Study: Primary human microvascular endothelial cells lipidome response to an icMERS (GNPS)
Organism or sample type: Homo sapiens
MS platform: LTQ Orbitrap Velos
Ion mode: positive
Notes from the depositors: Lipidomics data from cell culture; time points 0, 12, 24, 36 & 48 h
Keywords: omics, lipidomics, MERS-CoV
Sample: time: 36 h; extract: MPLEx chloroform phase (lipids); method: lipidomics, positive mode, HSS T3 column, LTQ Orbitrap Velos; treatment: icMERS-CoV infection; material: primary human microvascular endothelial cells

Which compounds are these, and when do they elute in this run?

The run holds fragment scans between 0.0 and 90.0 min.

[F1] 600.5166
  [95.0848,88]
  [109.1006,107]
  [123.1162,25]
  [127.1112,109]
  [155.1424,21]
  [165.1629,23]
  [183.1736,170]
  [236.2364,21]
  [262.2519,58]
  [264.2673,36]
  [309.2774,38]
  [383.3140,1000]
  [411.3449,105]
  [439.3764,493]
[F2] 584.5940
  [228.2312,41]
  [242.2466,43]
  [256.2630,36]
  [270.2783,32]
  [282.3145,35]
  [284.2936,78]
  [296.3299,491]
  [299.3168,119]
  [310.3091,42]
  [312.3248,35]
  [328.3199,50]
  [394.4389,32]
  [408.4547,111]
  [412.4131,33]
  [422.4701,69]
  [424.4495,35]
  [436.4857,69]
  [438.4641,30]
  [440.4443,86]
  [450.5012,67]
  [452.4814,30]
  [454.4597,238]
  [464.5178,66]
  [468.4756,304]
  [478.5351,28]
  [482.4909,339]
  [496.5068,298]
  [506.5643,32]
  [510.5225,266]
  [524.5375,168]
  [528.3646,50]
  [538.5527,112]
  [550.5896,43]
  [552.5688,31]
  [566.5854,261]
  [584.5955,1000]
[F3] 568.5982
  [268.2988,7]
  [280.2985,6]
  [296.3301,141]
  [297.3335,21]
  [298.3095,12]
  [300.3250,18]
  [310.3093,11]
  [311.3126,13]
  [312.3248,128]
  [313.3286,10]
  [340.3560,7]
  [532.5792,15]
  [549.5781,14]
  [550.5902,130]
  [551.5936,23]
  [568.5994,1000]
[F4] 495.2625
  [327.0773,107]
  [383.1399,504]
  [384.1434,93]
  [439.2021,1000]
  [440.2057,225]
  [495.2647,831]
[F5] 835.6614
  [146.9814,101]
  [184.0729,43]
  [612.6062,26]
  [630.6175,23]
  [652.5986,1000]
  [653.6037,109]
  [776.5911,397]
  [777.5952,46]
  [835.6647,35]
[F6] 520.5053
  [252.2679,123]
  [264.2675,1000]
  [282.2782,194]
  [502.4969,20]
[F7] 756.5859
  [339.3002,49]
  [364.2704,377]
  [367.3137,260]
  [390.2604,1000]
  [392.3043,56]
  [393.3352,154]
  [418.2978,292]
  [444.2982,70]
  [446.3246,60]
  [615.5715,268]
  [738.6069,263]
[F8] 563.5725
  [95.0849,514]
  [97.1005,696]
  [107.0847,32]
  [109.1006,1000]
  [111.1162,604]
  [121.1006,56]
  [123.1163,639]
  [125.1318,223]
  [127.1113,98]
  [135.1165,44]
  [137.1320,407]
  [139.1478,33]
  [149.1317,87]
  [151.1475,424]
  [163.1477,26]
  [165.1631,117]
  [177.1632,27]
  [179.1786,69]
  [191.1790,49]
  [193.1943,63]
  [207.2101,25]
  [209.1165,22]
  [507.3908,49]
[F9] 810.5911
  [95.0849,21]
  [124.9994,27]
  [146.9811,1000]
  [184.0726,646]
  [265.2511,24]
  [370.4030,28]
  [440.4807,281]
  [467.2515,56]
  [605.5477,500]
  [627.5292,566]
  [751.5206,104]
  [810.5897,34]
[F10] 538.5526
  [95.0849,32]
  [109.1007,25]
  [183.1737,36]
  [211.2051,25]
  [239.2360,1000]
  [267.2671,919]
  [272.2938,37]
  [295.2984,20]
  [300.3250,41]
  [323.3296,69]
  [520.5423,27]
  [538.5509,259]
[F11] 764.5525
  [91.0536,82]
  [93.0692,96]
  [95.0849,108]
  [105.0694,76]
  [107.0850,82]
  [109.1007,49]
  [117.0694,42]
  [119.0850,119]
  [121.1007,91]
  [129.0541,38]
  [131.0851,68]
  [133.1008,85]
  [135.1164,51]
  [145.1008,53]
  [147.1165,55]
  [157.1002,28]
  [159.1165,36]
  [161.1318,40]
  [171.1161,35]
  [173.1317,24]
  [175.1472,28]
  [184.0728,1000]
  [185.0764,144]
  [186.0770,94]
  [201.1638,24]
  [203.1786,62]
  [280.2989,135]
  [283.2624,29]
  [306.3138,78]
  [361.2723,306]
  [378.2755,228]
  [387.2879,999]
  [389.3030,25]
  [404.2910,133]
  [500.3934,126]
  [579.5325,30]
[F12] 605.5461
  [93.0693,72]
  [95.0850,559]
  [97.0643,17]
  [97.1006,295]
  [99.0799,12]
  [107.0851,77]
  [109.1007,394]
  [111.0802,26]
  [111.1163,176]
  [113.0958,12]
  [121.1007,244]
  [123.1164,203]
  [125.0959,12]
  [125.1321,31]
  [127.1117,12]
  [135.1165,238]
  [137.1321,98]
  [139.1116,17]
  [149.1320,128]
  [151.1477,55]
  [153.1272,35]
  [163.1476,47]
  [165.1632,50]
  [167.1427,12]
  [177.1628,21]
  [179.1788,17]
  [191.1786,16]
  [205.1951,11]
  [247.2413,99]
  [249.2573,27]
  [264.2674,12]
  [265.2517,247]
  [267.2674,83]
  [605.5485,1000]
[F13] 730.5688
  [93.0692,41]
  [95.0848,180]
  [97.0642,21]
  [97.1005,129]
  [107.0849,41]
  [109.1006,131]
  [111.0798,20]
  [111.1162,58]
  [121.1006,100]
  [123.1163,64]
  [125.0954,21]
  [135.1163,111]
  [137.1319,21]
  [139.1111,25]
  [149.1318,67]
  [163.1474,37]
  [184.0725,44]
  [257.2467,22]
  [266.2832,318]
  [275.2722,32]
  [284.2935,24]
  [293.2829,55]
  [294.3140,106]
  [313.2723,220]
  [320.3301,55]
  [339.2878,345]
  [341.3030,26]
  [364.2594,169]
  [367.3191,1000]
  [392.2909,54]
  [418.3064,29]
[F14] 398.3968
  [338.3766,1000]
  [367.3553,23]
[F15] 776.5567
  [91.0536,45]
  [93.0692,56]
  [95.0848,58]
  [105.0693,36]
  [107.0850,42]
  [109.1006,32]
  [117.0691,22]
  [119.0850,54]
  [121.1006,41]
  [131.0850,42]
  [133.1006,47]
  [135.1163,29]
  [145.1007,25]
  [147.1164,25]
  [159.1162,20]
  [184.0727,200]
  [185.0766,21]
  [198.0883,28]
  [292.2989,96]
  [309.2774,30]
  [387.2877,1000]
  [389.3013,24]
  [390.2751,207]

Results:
F1 (600.5166): triacylglycerol; TG 32:0; C35H66O6; [M+NH4]+. Sum composition; the individual chains are not resolved. tR 60.7 min.
Peak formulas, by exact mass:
  95.0848: C7H11+
  109.1006: C8H13+
  127.1112: C8H15O+
  183.1736: C12H23O+
  262.2519: C18H32N+
  383.3140: C23H43O4+
  411.3449: C25H47O4+ loss of C10H23NO2
  439.3764: C27H51O4+ loss of C8H19NO2
F2 (584.5940): Tentative composition C37H78NO3+. (p = 0.64). tR 58.1 min.
Peak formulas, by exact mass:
  228.2312: C14H30NO+
  242.2466: C15H32NO+
  256.2630: C16H34NO+
  270.2783: C17H36NO+
  282.3145: C19H40N+
  284.2936: C18H38NO+
  296.3299: C20H42N+
  310.3091: C20H40NO+
  312.3248: C20H42NO+
  328.3199: C20H42NO2+
  394.4389: C27H56N+ loss of C10H22O3
  408.4547: C28H58N+ loss of C9H20O3
  412.4131: C26H54NO2+ loss of C11H24O
  422.4701: C29H60N+ loss of C8H18O3
  424.4495: C28H58NO+ loss of C9H20O2
  436.4857: C30H62N+ loss of C7H16O3
  438.4641: C29H60NO+ loss of C8H18O2
  440.4443: C28H58NO2+ loss of C9H20O
  450.5012: C31H64N+ loss of C6H14O3
  452.4814: C30H62NO+ loss of C7H16O2
  454.4597: C29H60NO2+ loss of C8H18O
  464.5178: C32H66N+ loss of C5H12O3
  468.4756: C30H62NO2+ loss of C7H16O
  478.5351: C33H68N+ loss of C4H10O3
  482.4909: C31H64NO2+ loss of C6H14O
  496.5068: C32H66NO2+ loss of C5H12O
  506.5643: C35H72N+ loss of C2H6O3
  510.5225: C33H68NO2+ loss of C4H10O
  524.5375: C34H70NO2+ loss of C3H8O
  538.5527: C35H72NO2+ loss of C2H6O
  552.5688: C36H74NO2+ loss of CH4O
  566.5854: C37H76NO2+ loss of H2O
  584.5955: precursor
F3 (568.5982): Likely formula C37H77NO2 ([M+H]+, ion C37H78NO2+). (p = 0.86). tR 58.0 min.
Ranked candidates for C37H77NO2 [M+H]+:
  41% 1-[2-hydroxyoctadecyl(methyl)amino]octadecan-2-ol, CCCCCCCCCCCCCCCCC(O)CN(C)CC(O)CCCCCCCCCCCCCCCC
  6% CCCCCCCCCCCCCCCCCC[N+](C)([O-])CC(O)CCCCCCCCCCCCCCCC (in silico)
  53% not listed
Peak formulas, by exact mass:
  268.2988: C18H38N+
  280.2985: C19H38N+
  296.3301: C20H42N+
  298.3095: C19H40NO+
  300.3250: C19H42NO+
  310.3093: C20H40NO+
  312.3248: C20H42NO+
  340.3560: C22H46NO+
  532.5792: C37H74N+ loss of 2 H2O
  550.5902: C37H76NO+ loss of H2O
  568.5994: precursor
F4 (495.2625): The ion is C30H40O4P+. Likely class: Organic phosphoric acids and derivatives. (p = 1.00). tR 59.3 min.
Peak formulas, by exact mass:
  327.0773: C18H16O4P+ loss of C12H24
  383.1399: C22H24O4P+ loss of C8H16
  439.2021: C26H32O4P+ loss of C4H8
  495.2647: precursor
F5 (835.6614): Likely formula C47H93N2O6P ([M+Na]+, ion C47H93N2NaO6P+). Likely class: Sphingolipids. tR 61.2 min.
Peak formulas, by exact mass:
  146.9814: C2H5NaO4P+
  776.5911: C44H84NNaO6P+ loss of C3H9N
  835.6647: precursor
F6 (520.5053): Fragments are those of a ceramide. Mass fits Cer 18:1;O2/16:0, C34H67NO3, as [M+H-H2O]+. Double-bond positions are not determined. tR 56.2 min.
Peak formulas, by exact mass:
  252.2679: C17H34N+
  264.2675: C18H34N+
  282.2782: C18H36NO+
F7 (756.5859): [M+H]+ of PE O-38:3, C43H82NO7P. tR 61.4 min.
Peak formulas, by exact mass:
  390.2604: C23H36NO4+
  393.3352: C25H45O3+
  615.5715: C41H75O3+ loss of C2H8NO4P
F8 (563.5725): Likely formula C38H74O2 ([M+H]+, ion C38H75O2+). (p = 0.95). tR 58.1 min.
Peak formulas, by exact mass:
  95.0849: C7H11+
  97.1005: C7H13+
  109.1006: C8H13+
  111.1162: C8H15+
  121.1006: C9H13+
  123.1163: C9H15+
  125.1318: C9H17+
  127.1113: C8H15O+
  135.1165: C10H15+
  137.1320: C10H17+
  149.1317: C11H17+
  151.1475: C11H19+
  165.1631: C12H21+
  179.1786: C13H23+
  191.1790: C14H23+
  193.1943: C14H25+
F9 (810.5911): C44H86NNaO8P+ fits the precursor and fragments; [M+Na]+ of C44H86NO8P. Structure not assigned. tR 59.1 min.
Peak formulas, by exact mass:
  146.9811: C2H5NaO4P+
  440.4807: C29H62NO+
  467.2515: C23H41NaO6P+
  751.5206: C41H77NaO8P+ loss of C3H9N
  810.5897: precursor
F10 (538.5526): The ion is C35H72NO2+. (p = 0.93). tR 60.6 min.
Peak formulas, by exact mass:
  239.2360: C16H31O+
  267.2671: C18H35O+
  300.3250: C19H42NO+
  323.3296: C22H43O+
  538.5509: precursor
F11 (764.5525): Level 3: PC O-36:6 | C44H78NO7P | [M+H]+. Only the total of carbons and double bonds is known. tR 57.6 min.
Peak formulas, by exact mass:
  91.0536: C7H7+
  93.0692: C7H9+
  95.0849: C7H11+
  105.0694: C8H9+
  107.0850: C8H11+
  109.1007: C8H13+
  117.0694: C9H9+
  119.0850: C9H11+
  121.1007: C9H13+
  131.0851: C10H11+
  133.1008: C10H13+
  135.1164: C10H15+
  145.1008: C11H13+
  147.1165: C11H15+
  184.0728: C5H15NO4P+
  203.1786: C15H23+
  280.2989: C19H38N+
  306.3138: C21H40N+
  361.2723: C23H37O3+
  387.2879: C25H39O3+
F12 (605.5461): Likely formula C39H74O5 ([M+H-H2O]+, ion C39H73O4+). Likely class: Glycerolipids. tR 59.4 min.
Peak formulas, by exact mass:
  93.0693: C7H9+
  95.0850: C7H11+
  97.1006: C7H13+
  107.0851: C8H11+
  109.1007: C8H13+
  111.0802: C7H11O+
  111.1163: C8H15+
  121.1007: C9H13+
  123.1164: C9H15+
  125.1321: C9H17+
  135.1165: C10H15+
  137.1321: C10H17+
  149.1320: C11H17+
  151.1477: C11H19+
  153.1272: C10H17O+
  163.1476: C12H19+
  165.1632: C12H21+
  247.2413: C18H31+
  249.2573: C18H33+
  265.2517: C18H33O+
  267.2674: C18H35O+
  605.5485: precursor
F13 (730.5688): The ion is C41H81NO7P+. Likely class: Glycerophospholipids. (p = 0.99). tR 60.9 min.
Peak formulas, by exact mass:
  93.0692: C7H9+
  95.0848: C7H11+
  97.1005: C7H13+
  107.0849: C8H11+
  109.1006: C8H13+
  111.1162: C8H15+
  121.1006: C9H13+
  123.1163: C9H15+
  135.1163: C10H15+
  149.1318: C11H17+
  184.0725: C5H15NO4P+
  266.2832: C18H36N+
  293.2829: C20H37O+
  294.3140: C20H40N+
  313.2723: C19H37O3+
  320.3301: C22H42N+
  339.2878: C21H39O3+
  364.2594: C18H39NO4P+
  367.3191: C23H43O3+
F14 (398.3968): Likely formula C25H51NO2 ([M+H]+, ion C25H52NO2+). (p = 0.97). tR 58.0 min.
Peak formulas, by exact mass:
  338.3766: C23H48N+ loss of C2H4O2
F15 (776.5567): The ion is C45H79NO7P+. Likely class: Glycerophospholipids. tR 56.3 min.
Peak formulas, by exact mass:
  91.0536: C7H7+
  93.0692: C7H9+
  95.0848: C7H11+
  107.0850: C8H11+
  119.0850: C9H11+
  121.1006: C9H13+
  131.0850: C10H11+
  133.1006: C10H13+
  184.0727: C5H15NO4P+
  292.2989: C20H38N+
  387.2877: C25H39O3+
  390.2751: C20H41NO4P+
